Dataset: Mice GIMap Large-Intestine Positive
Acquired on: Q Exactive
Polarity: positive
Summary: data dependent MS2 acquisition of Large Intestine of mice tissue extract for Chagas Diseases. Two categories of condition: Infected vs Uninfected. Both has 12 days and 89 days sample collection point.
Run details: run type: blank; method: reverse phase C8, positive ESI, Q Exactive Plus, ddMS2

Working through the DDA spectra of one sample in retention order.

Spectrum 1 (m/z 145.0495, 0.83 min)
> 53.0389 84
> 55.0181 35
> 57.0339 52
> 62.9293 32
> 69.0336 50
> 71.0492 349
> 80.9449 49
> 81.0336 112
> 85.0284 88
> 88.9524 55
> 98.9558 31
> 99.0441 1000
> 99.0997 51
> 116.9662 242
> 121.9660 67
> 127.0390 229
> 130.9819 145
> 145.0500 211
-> The ion is C6H9O4+. Confidence 1.00.
Assigned peaks: 53.0389 C4H5+ loss of C2H4O4; 57.0339 C3H5O+ loss of C3H4O3; 69.0336 C4H5O+ loss of C2H4O3; 71.0492 C4H7O+ loss of C2H2O3; 81.0336 C5H5O+ loss of CH2O2 + H2O; 85.0284 C4H5O2+ loss of C2H4O2; 99.0441 C5H7O2+ loss of CH2O2; 127.0390 C6H7O3+ loss of H2O; 145.0500 C6H9O4+ (precursor)

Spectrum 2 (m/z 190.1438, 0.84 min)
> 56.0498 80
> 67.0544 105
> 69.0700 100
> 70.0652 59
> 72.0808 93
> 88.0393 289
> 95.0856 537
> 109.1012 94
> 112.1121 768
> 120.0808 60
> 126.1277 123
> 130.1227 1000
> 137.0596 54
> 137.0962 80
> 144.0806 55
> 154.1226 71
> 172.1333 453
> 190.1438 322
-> The ion is C9H20NO3+. Confidence 1.00.
Assigned peaks: 56.0498 C3H6N+ loss of C6H14O3; 67.0544 C5H7+ loss of C4H13NO3; 69.0700 C5H9+ loss of C4H11NO3; 70.0652 C4H8N+ loss of C5H12O3; 72.0808 C4H10N+ loss of C5H10O3; 88.0393 C3H6NO2+ loss of C6H14O; 95.0856 C7H11+ loss of C2H9NO3; 109.1012 C8H13+ loss of CH7NO3; 112.1121 C7H14N+ loss of C2H6O3; 120.0808 C8H10N+ loss of CH10O3; 126.1277 C8H16N+ loss of CH2O2 + H2O; 130.1227 C7H16NO+ loss of C2H4O2; 137.0962 C9H13O+ loss of 2 H2O + NH3; 154.1226 C9H16NO+ loss of 2 H2O; 172.1333 C9H18NO2+ loss of H2O; 190.1438 C9H20NO3+ (precursor)

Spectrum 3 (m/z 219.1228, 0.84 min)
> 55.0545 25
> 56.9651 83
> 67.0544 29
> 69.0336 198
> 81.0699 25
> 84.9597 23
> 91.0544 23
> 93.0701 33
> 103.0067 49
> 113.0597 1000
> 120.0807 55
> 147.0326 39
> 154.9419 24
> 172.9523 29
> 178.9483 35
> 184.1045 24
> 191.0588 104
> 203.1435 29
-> C10H19O5+; most likely C10H18O5 as [M+H]+. No structure assigned. Confidence 0.94.
Assigned peaks: 69.0336 C4H5O+ loss of C6H14O4; 113.0597 C6H9O2+ loss of C4H10O3

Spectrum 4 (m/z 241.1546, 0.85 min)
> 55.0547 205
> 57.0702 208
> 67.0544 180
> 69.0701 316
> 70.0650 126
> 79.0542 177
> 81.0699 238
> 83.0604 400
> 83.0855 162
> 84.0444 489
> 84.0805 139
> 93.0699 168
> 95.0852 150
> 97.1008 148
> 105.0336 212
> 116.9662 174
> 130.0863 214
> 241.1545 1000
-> The ion is C12H21N2O3+. Confidence 0.99.
Assigned peaks: 55.0547 C4H7+ loss of C8H14N2O3; 57.0702 C4H9+ loss of C8H12N2O3; 67.0544 C5H7+ loss of C7H14N2O3; 69.0701 C5H9+ loss of C7H12N2O3; 70.0650 C4H8N+ loss of C8H13NO3; 79.0542 C6H7+ loss of C6H14N2O3; 81.0699 C6H9+ loss of C6H12N2O3; 83.0604 C4H7N2+ loss of C8H14O3; 83.0855 C6H11+ loss of C6H10N2O3; 84.0444 C4H6NO+ loss of C8H15NO2; 84.0805 C5H10N+ loss of C7H11NO3; 93.0699 C7H9+ loss of C5H12N2O3; 95.0852 C7H11+ loss of C5H10N2O3; 97.1008 C7H13+ loss of C5H8N2O3; 105.0336 C7H5O+ loss of C5H16N2O2; 130.0863 C6H12NO2+ loss of C6H9NO; 241.1545 C12H21N2O3+ (precursor)

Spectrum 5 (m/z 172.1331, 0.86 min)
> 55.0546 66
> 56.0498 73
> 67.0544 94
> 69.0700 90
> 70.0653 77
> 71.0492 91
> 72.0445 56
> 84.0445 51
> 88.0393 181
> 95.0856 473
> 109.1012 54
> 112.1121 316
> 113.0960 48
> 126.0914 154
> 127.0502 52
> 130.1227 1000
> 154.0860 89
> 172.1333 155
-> The ion is C9H18NO2+. Confidence 0.99.
Assigned peaks: 55.0546 C4H7+ loss of C5H11NO2; 56.0498 C3H6N+ loss of C6H12O2; 67.0544 C5H7+ loss of C4H11NO2; 69.0700 C5H9+ loss of C4H9NO2; 70.0653 C4H8N+ loss of C5H10O2; 71.0492 C4H7O+ loss of C5H11NO; 72.0445 C3H6NO+ loss of C6H12O; 84.0445 C4H6NO+ loss of C5H12O; 88.0393 C3H6NO2+ loss of C6H12; 95.0856 C7H11+ loss of C2H7NO2; 109.1012 C8H13+ loss of CH5NO2; 112.1121 C7H14N+ loss of C2H4O2; 113.0960 C7H13O+ loss of C2H5NO; 126.0914 C7H12NO+ loss of C2H6O; 130.1227 C7H16NO+ loss of C2H2O; 172.1333 C9H18NO2+ (precursor)

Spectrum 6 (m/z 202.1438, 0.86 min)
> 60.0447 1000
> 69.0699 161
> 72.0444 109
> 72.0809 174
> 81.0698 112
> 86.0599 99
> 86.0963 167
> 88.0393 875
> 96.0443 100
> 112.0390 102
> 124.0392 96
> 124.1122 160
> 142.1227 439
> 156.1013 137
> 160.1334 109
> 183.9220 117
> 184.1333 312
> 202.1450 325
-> The ion is C10H20NO3+. Confidence 1.00.
Assigned peaks: 60.0447 C2H6NO+ loss of C8H14O2; 69.0699 C5H9+ loss of C5H11NO3; 72.0444 C3H6NO+ loss of C7H14O2; 72.0809 C4H10N+ loss of C6H10O3; 81.0698 C6H9+ loss of C4H11NO3; 86.0599 C4H8NO+ loss of C6H12O2; 86.0963 C5H12N+ loss of C5H8O3; 88.0393 C3H6NO2+ loss of C7H14O; 96.0443 C5H6NO+ loss of C5H14O2; 124.1122 C8H14N+ loss of C2H6O3; 142.1227 C8H16NO+ loss of C2H4O2; 156.1013 C8H14NO2+ loss of C2H6O; 160.1334 C8H18NO2+ loss of C2H2O; 184.1333 C10H18NO2+ loss of H2O; 202.1450 C10H20NO3+ (precursor)

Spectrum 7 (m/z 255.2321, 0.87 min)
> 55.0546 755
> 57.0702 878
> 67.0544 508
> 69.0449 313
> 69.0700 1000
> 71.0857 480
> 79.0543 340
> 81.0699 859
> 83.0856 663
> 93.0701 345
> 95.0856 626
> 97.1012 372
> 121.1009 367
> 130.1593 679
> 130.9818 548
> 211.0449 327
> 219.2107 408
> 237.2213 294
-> The ion is C16H31O2+. Confidence 1.00.
Assigned peaks: 55.0546 C4H7+; 57.0702 C4H9+ loss of C12H22O2; 67.0544 C5H7+ loss of C11H24O2; 69.0700 C5H9+ loss of C11H22O2; 71.0857 C5H11+ loss of C11H20O2; 79.0543 C6H7+ loss of C10H24O2; 81.0699 C6H9+ loss of C10H22O2; 83.0856 C6H11+ loss of C10H20O2; 93.0701 C7H9+ loss of C9H22O2; 95.0856 C7H11+ loss of C9H20O2; 97.1012 C7H13+ loss of C9H18O2; 121.1009 C9H13+ loss of C7H18O2; 219.2107 C16H27+ loss of 2 H2O; 237.2213 C16H29O+ loss of H2O

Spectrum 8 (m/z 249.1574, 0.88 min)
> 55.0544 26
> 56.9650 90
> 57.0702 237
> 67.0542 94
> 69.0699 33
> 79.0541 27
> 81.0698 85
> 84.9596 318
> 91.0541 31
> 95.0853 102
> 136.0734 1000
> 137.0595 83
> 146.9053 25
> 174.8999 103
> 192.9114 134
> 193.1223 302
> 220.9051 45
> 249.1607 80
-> The ion is C12H22N2NaO2+. Confidence 0.95.
Assigned peaks: 57.0702 C4H9+ loss of C8H13N2NaO2; 67.0542 C5H7+ loss of C7H15N2NaO2; 81.0698 C6H9+ loss of C6H13N2NaO2; 95.0853 C7H11+ loss of C5H11N2NaO2; 136.0734 C6H11NNaO+ loss of C6H11NO; 137.0595 C8H9O2+ loss of C4H13N2Na; 193.1223 C12H17O2+ loss of H5N2Na

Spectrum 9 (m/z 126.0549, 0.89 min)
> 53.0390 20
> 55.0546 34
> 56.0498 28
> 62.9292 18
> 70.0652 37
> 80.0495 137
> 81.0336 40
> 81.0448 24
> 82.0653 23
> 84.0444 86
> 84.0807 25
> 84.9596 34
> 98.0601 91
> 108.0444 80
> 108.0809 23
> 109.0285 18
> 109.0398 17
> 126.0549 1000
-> The ion is C6H8NO2+. Possibly formed in the source. Confidence 1.00.
Assigned peaks: 53.0390 C4H5+ loss of C2H3NO2; 55.0546 C4H7+ loss of C2HNO2; 56.0498 C3H6N+ loss of C3H2O2; 70.0652 C4H8N+ loss of C2O2; 80.0495 C5H6N+ loss of CH2O2; 81.0336 C5H5O+ loss of CH3NO; 82.0653 C5H8N+ loss of CO2; 84.0444 C4H6NO+ loss of C2H2O; 98.0601 C5H8NO+ loss of CO; 108.0444 C6H6NO+ loss of H2O; 109.0285 C6H5O2+ loss of NH3; 126.0549 C6H8NO2+ (precursor)

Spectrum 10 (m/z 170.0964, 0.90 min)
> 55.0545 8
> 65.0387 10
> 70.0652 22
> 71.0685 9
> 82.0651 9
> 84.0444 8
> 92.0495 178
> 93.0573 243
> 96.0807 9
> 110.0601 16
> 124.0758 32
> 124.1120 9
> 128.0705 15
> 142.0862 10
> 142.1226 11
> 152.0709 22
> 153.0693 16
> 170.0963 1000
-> The ion is C12H12N+. Confidence 1.00.
Assigned peaks: 65.0387 C5H5+ loss of C7H7N; 70.0652 C4H8N+ loss of C8H4; 92.0495 C6H6N+ loss of C6H6; 93.0573 C6H7N+•; 153.0693 C12H9+ loss of NH3; 170.0963 C12H12N+ (precursor)

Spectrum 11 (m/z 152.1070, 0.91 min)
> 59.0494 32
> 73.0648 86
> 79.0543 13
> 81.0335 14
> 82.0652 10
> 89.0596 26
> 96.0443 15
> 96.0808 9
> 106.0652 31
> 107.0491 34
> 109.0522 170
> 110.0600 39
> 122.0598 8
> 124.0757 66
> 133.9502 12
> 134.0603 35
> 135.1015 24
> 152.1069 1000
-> C9H14NO+; most likely C9H13NO as [M+H]+. No structure assigned. Confidence 0.97.
Assigned peaks: 59.0494 C3H7O+ loss of C6H7N; 73.0648 C4H9O+ loss of C5H5N; 79.0543 C6H7+ loss of C3H7NO; 81.0335 C5H5O+ loss of C4H9N; 82.0652 C5H8N+ loss of C4H6O; 96.0443 C5H6NO+ loss of C4H8; 96.0808 C6H10N+ loss of C3H4O; 106.0652 C7H8N+ loss of C2H6O; 107.0491 C7H7O+ loss of C2H7N; 109.0522 C6H7NO+•; 110.0600 C6H8NO+ loss of C3H6; 122.0598 C7H8NO+ loss of C2H6; 124.0757 C7H10NO+ loss of C2H4; 152.1069 C9H14NO+ (precursor)

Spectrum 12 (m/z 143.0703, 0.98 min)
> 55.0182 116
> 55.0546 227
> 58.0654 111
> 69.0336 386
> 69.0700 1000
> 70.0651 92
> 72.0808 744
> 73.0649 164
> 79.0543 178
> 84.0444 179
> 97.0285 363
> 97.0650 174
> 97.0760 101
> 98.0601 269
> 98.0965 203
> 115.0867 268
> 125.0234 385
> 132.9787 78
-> The ion is C7H11O3+. Confidence 1.00.
Assigned peaks: 55.0182 C3H3O+ loss of C4H8O2; 55.0546 C4H7+ loss of C3H4O3; 69.0336 C4H5O+ loss of C3H6O2; 69.0700 C5H9+ loss of C2H2O3; 73.0649 C4H9O+ loss of C3H2O2; 79.0543 C6H7+ loss of CH2O2 + H2O; 97.0285 C5H5O2+ loss of C2H6O; 97.0650 C6H9O+ loss of CH2O2

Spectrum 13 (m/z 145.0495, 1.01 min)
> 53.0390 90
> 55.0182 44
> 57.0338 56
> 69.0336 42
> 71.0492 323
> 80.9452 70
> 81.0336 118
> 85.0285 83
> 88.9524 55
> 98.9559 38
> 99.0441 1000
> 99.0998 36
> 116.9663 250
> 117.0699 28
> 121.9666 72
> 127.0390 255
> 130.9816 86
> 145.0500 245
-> The ion is C6H9O4+. Confidence 1.00.
Assigned peaks: 53.0390 C4H5+ loss of C2H4O4; 55.0182 C3H3O+ loss of C3H6O3; 57.0338 C3H5O+ loss of C3H4O3; 69.0336 C4H5O+ loss of C2H4O3; 71.0492 C4H7O+ loss of C2H2O3; 81.0336 C5H5O+ loss of CH2O2 + H2O; 85.0285 C4H5O2+ loss of C2H4O2; 99.0441 C5H7O2+ loss of CH2O2; 127.0390 C6H7O3+ loss of H2O; 145.0500 C6H9O4+ (precursor)

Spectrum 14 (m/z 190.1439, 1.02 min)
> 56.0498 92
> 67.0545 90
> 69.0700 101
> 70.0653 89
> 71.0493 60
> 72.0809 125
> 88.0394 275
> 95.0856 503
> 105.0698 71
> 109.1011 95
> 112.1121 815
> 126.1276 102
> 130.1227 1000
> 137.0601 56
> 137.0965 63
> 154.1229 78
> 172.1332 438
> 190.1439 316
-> The ion is C9H20NO3+. Confidence 1.00.
Assigned peaks: 56.0498 C3H6N+ loss of C6H14O3; 67.0545 C5H7+ loss of C4H13NO3; 69.0700 C5H9+ loss of C4H11NO3; 70.0653 C4H8N+ loss of C5H12O3; 71.0493 C4H7O+ loss of C5H13NO2; 72.0809 C4H10N+ loss of C5H10O3; 88.0394 C3H6NO2+ loss of C6H14O; 95.0856 C7H11+ loss of C2H9NO3; 105.0698 C8H9+ loss of CH11NO3; 109.1011 C8H13+ loss of CH7NO3; 112.1121 C7H14N+ loss of C2H6O3; 126.1276 C8H16N+ loss of CH2O2 + H2O; 130.1227 C7H16NO+ loss of C2H4O2; 137.0965 C9H13O+ loss of 2 H2O + NH3; 154.1229 C9H16NO+ loss of 2 H2O; 172.1332 C9H18NO2+ loss of H2O; 190.1439 C9H20NO3+ (precursor)

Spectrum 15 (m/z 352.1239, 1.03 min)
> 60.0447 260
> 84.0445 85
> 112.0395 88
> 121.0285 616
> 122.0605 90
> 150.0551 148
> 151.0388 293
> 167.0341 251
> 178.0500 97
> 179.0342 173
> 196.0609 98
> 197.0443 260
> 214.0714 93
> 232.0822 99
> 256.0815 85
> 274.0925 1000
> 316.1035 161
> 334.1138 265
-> Level 3: related to the [M+H]+ ion of Aceneuramic acid, CC(=O)NC(C(O)CC(=O)C(=O)O)C(O)C(O)C(O)CO, with +C2H2O (+42.0106 Da). That gives C13H21NO10 ([M+H]+). The scaffold is a hypothesis.
Assigned peaks: 60.0447 C2H6NO+; 84.0445 C4H6NO+; 112.0395 C5H6NO2+; 121.0285 C7H5O2+; 122.0605 C7H8NO+; 150.0551 C8H8NO2+; 151.0388 C8H7O3+; 167.0341 C8H7O4+ loss of C5H15NO6; 178.0500 C9H8NO3+ loss of C4H14O7; 179.0342 C9H7O4+ loss of C4H15NO6; 214.0714 C9H12NO5+ loss of C4H10O5; 232.0822 C9H14NO6+ loss of C4H8O4; 256.0815 C11H14NO6+ loss of C2H8O4; 274.0925 C11H16NO7+ loss of C2H6O3; 316.1035 C13H18NO8+ loss of 2 H2O; 334.1138 C13H20NO9+ loss of H2O

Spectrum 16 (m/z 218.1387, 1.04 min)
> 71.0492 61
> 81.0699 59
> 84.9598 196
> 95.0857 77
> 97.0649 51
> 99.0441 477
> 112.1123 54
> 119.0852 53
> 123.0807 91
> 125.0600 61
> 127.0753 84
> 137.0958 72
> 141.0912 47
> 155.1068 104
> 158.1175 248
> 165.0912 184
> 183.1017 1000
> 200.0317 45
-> The ion is C10H20NO4+. Confidence 1.00.
Assigned peaks: 71.0492 C4H7O+ loss of C6H13NO3; 81.0699 C6H9+ loss of C4H11NO4; 95.0857 C7H11+ loss of C3H9NO4; 97.0649 C6H9O+ loss of C4H11NO3; 99.0441 C5H7O2+ loss of C5H13NO2; 119.0852 C9H11+ loss of CH9NO4; 123.0807 C8H11O+ loss of C2H9NO3; 125.0600 C7H9O2+ loss of C3H11NO2; 127.0753 C7H11O2+ loss of C3H9NO2; 137.0958 C9H13O+ loss of CH7NO3; 141.0912 C8H13O2+ loss of C2H7NO2; 155.1068 C9H15O2+ loss of CH5NO2; 158.1175 C8H16NO2+ loss of C2H4O2; 165.0912 C10H13O2+ loss of 2 H2O + NH3; 183.1017 C10H15O3+ loss of H2O + NH3

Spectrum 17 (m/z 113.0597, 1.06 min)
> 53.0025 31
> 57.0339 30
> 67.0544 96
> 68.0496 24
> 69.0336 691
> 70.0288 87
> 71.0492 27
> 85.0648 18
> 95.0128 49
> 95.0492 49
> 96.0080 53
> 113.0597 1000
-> The ion is C6H9O2+. Confidence 1.00.
Assigned peaks: 53.0025 C3HO+ loss of C3H8O; 57.0339 C3H5O+ loss of C3H4O; 67.0544 C5H7+ loss of CH2O2; 69.0336 C4H5O+ loss of C2H4O; 95.0492 C6H7O+ loss of H2O; 113.0597 C6H9O2+ (precursor)

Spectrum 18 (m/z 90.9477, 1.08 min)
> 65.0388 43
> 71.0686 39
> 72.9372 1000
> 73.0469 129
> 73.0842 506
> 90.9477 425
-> Not annotated.

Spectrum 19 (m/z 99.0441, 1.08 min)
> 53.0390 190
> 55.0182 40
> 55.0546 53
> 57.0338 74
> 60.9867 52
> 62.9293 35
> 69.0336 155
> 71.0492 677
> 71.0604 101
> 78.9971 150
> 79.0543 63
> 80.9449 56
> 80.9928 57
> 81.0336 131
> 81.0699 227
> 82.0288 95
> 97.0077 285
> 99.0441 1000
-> The ion is C5H7O2+. Confidence 1.00.
Possible structures for C5H6O2 [M+H]+ (probability): 8% Furfuryl alcohol, OCc1ccco1; 6% 2-oxopent-3-enal, CC=CC(=O)C=O; 3% 2H-pyran-5-one, O=C1C=CCOC1; 83% not listed
Assigned peaks: 53.0390 C4H5+ loss of CH2O2; 55.0182 C3H3O+ loss of C2H4O; 55.0546 C4H7+ loss of CO2; 57.0338 C3H5O+ loss of C2H2O; 69.0336 C4H5O+ loss of CH2O; 71.0492 C4H7O+ loss of CO; 81.0336 C5H5O+ loss of H2O; 99.0441 C5H7O2+ (precursor)

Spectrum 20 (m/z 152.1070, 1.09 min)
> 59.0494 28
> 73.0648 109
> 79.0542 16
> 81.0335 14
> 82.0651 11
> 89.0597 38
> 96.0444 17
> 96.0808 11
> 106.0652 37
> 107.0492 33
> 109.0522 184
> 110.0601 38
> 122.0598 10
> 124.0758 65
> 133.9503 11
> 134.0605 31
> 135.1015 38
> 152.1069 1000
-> C9H14NO+; most likely C9H13NO as [M+H]+. No structure assigned. Confidence 0.96.
Assigned peaks: 59.0494 C3H7O+ loss of C6H7N; 73.0648 C4H9O+ loss of C5H5N; 79.0542 C6H7+ loss of C3H7NO; 81.0335 C5H5O+ loss of C4H9N; 82.0651 C5H8N+ loss of C4H6O; 96.0444 C5H6NO+ loss of C4H8; 96.0808 C6H10N+ loss of C3H4O; 106.0652 C7H8N+ loss of C2H6O; 107.0492 C7H7O+ loss of C2H7N; 109.0522 C6H7NO+•; 110.0601 C6H8NO+ loss of C3H6; 122.0598 C7H8NO+ loss of C2H6; 124.0758 C7H10NO+ loss of C2H4; 152.1069 C9H14NO+ (precursor)

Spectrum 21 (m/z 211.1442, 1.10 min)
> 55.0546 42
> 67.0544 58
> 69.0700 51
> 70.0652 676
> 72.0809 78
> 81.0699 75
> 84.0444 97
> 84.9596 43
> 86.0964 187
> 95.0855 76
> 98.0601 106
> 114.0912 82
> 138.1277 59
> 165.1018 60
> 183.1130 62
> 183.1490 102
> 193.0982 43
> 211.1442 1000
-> [M+H]+ of C11H18N2O2. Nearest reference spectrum Cyclo(proline-leucine), CC(C)CC1NC(=O)C2CCCN2C1=O; the fit is partial, so an isomer is as likely.
Assigned peaks: 70.0652 C4H8N+ loss of C7H11NO2; 86.0964 C5H12N+ loss of C6H7NO2; 98.0601 C5H8NO+ loss of C6H11NO; 114.0912 C6H12NO+ loss of C5H7NO; 138.1277 C9H16N+ loss of C2H3NO2; 183.1490 C10H19N2O+ loss of CO; 211.1442 C11H19N2O2+ (precursor)

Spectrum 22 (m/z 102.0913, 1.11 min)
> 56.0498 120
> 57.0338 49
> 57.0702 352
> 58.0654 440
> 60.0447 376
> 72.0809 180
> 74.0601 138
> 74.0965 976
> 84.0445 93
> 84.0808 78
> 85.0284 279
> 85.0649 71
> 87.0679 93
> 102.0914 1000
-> The ion is C5H12NO+. Confidence 1.00.
Assigned peaks: 56.0498 C3H6N+ loss of C2H6O; 57.0338 C3H5O+ loss of C2H7N; 57.0702 C4H9+ loss of CH3NO; 58.0654 C3H8N+ loss of C2H4O; 60.0447 C2H6NO+ loss of C3H6; 72.0809 C4H10N+ loss of CH2O; 74.0601 C3H8NO+ loss of C2H4; 74.0965 C4H12N+ loss of CO; 84.0808 C5H10N+ loss of H2O; 85.0649 C5H9O+ loss of NH3; 102.0914 C5H12NO+ (precursor)

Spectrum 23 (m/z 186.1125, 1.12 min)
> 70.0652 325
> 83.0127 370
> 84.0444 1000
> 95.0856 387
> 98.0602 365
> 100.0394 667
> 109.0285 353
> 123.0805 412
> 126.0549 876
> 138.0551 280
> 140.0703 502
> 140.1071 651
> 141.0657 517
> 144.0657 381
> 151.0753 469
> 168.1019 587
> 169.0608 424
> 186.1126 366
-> The ion is C9H16NO3+. Confidence 0.99.
Assigned peaks: 70.0652 C4H8N+ loss of C5H8O3; 83.0127 C4H3O2+ loss of C5H13NO; 84.0444 C4H6NO+ loss of C5H10O2; 95.0856 C7H11+ loss of C2H5NO3; 98.0602 C5H8NO+ loss of C4H8O2; 100.0394 C4H6NO2+ loss of C5H10O; 109.0285 C6H5O2+ loss of C3H11NO; 123.0805 C8H11O+ loss of CH5NO2; 126.0549 C6H8NO2+ loss of C3H8O; 138.0551 C7H8NO2+ loss of C2H8O; 140.0703 C7H10NO2+ loss of C2H6O; 140.1071 C8H14NO+ loss of CH2O2; 144.0657 C6H10NO3+ loss of C3H6; 151.0753 C9H11O2+ loss of H2O + NH3; 168.1019 C9H14NO2+ loss of H2O; 186.1126 C9H16NO3+ (precursor)

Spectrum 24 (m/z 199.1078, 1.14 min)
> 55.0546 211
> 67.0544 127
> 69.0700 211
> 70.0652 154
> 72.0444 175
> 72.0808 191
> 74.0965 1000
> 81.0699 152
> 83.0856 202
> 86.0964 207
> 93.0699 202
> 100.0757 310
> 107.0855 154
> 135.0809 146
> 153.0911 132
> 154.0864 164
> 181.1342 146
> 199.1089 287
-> The ion is C9H15N2O3+. Confidence 1.00.
Assigned peaks: 55.0546 C4H7+ loss of C5H8N2O3; 67.0544 C5H7+ loss of C4H8N2O3; 69.0700 C5H9+ loss of C4H6N2O3; 70.0652 C4H8N+ loss of C5H7NO3; 72.0444 C3H6NO+ loss of C6H9NO2; 72.0808 C4H10N+ loss of C5H5NO3; 74.0965 C4H12N+ loss of C5H3NO3; 81.0699 C6H9+ loss of C3H6N2O3; 83.0856 C6H11+ loss of C3H4N2O3; 86.0964 C5H12N+ loss of C4H3NO3; 93.0699 C7H9+ loss of C2H6N2O3; 100.0757 C5H10NO+ loss of C4H5NO2; 107.0855 C8H11+ loss of CH4N2O3; 154.0864 C8H12NO2+ loss of CH3NO; 199.1089 C9H15N2O3+ (precursor)

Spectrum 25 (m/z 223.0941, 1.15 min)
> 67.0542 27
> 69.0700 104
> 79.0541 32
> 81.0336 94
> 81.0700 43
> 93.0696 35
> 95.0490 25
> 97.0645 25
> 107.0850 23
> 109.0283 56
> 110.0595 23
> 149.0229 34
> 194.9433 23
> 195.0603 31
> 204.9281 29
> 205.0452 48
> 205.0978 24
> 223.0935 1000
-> The ion is C10H16NaO4+. Another ion of the same compound would help confirm this. Confidence 0.98.
Assigned peaks: 67.0542 C5H7+ loss of C5H9NaO4; 69.0700 C5H9+ loss of C5H7NaO4; 79.0541 C6H7+ loss of C4H9NaO4; 81.0336 C5H5O+ loss of C5H11NaO3; 81.0700 C6H9+ loss of C4H7NaO4; 93.0696 C7H9+ loss of C3H7NaO4; 95.0490 C6H7O+ loss of C4H9NaO3; 97.0645 C6H9O+ loss of C4H7NaO3; 107.0850 C8H11+ loss of C2H5NaO4; 109.0283 C6H5O2+ loss of C4H11NaO2; 223.0935 C10H16NaO4+ (precursor)

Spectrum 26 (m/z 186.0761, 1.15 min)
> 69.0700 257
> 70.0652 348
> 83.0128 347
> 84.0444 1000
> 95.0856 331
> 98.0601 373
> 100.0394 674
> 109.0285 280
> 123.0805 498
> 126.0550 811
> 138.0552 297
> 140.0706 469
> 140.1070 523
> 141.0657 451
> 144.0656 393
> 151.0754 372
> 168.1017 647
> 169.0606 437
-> The ion is C8H12NO4+. Confidence 0.98.
Assigned peaks: 69.0700 C5H9+ loss of C3H3NO4; 70.0652 C4H8N+ loss of C4H4O4; 83.0128 C4H3O2+ loss of C4H9NO2; 84.0444 C4H6NO+ loss of C4H6O3; 95.0856 C7H11+ loss of CHNO4; 98.0601 C5H8NO+ loss of C3H4O3; 100.0394 C4H6NO2+ loss of C4H6O2; 109.0285 C6H5O2+ loss of C2H7NO2; 126.0550 C6H8NO2+ loss of C2H4O2; 138.0552 C7H8NO2+ loss of CH4O2; 140.0706 C7H10NO2+ loss of CH2O2; 144.0656 C6H10NO3+ loss of C2H2O

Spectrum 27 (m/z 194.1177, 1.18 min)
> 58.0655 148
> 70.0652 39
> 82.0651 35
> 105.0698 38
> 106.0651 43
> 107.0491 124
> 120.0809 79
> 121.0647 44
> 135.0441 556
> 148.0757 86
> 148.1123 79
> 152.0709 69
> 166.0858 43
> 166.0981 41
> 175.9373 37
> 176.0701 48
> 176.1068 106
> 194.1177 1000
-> The ion is C11H16NO2+. Confidence 0.99.
Assigned peaks: 58.0655 C3H8N+ loss of C8H8O2; 70.0652 C4H8N+ loss of C7H8O2; 82.0651 C5H8N+ loss of C6H8O2; 105.0698 C8H9+ loss of C3H7NO2; 106.0651 C7H8N+ loss of C4H8O2; 107.0491 C7H7O+ loss of C4H9NO; 120.0809 C8H10N+ loss of C3H6O2; 121.0647 C8H9O+ loss of C3H7NO; 135.0441 C8H7O2+ loss of C3H9N; 148.0757 C9H10NO+ loss of C2H6O; 148.1123 C10H14N+ loss of CH2O2; 152.0709 C8H10NO2+ loss of C3H6; 166.0858 C9H12NO2+ loss of C2H4; 176.1068 C11H14NO+ loss of H2O; 194.1177 C11H16NO2+ (precursor)

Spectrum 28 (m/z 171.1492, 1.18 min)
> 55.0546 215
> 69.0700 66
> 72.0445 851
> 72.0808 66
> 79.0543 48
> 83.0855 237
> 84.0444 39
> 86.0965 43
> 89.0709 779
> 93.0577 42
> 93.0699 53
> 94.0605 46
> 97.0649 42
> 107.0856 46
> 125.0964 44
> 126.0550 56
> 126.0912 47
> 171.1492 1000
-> C9H19N2O+; most likely C9H18N2O as [M+H]+. No structure assigned. Confidence 0.91.
Possible structures for C9H18N2O [M+H]+ (probability): 23% 3-Cyclohexyl-1,1-dimethylurea, CN(C)C(=O)NC1CCCCC1; 77% not listed
Assigned peaks: 55.0546 C4H7+ loss of C5H12N2O; 69.0700 C5H9+ loss of C4H10N2O; 72.0445 C3H6NO+ loss of C6H13N; 72.0808 C4H10N+ loss of C5H9NO; 79.0543 C6H7+ loss of C3H12N2O; 83.0855 C6H11+ loss of C3H8N2O; 84.0444 C4H6NO+ loss of C5H13N; 86.0965 C5H12N+ loss of C4H7NO; 89.0709 C3H9N2O+ loss of C6H10; 93.0699 C7H9+ loss of C2H10N2O; 97.0649 C6H9O+ loss of C3H10N2; 107.0856 C8H11+ loss of CH8N2O; 125.0964 C8H13O+ loss of CH6N2; 126.0912 C7H12NO+ loss of C2H7N; 171.1492 C9H19N2O+ (precursor)

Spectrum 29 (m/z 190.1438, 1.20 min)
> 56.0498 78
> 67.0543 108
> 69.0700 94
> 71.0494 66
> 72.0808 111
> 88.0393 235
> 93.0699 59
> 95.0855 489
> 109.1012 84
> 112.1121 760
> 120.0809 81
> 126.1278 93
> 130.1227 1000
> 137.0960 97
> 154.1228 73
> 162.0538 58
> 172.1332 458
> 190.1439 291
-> C9H20NO3+; most likely C9H19NO3 as [M+H]+. No structure assigned. Confidence 0.96.
Possible structures for C9H19NO3 [M+H]+ (probability): 19% CCCCCC(O)C(N)CC(=O)O (in silico); 3% CCCCC(O)CC(N)CC(=O)O (in silico); 78% not listed
Assigned peaks: 56.0498 C3H6N+ loss of C6H14O3; 67.0543 C5H7+ loss of C4H13NO3; 69.0700 C5H9+ loss of C4H11NO3; 71.0494 C4H7O+ loss of C5H13NO2; 72.0808 C4H10N+ loss of C5H10O3; 88.0393 C3H6NO2+ loss of C6H14O; 93.0699 C7H9+ loss of C2H11NO3; 95.0855 C7H11+ loss of C2H9NO3; 109.1012 C8H13+ loss of CH7NO3; 112.1121 C7H14N+ loss of C2H6O3; 120.0809 C8H10N+ loss of CH10O3; 126.1278 C8H16N+ loss of CH2O2 + H2O; 130.1227 C7H16NO+ loss of C2H4O2; 137.0960 C9H13O+ loss of 2 H2O + NH3; 154.1228 C9H16NO+ loss of 2 H2O; 172.1332 C9H18NO2+ loss of H2O; 190.1439 C9H20NO3+ (precursor)
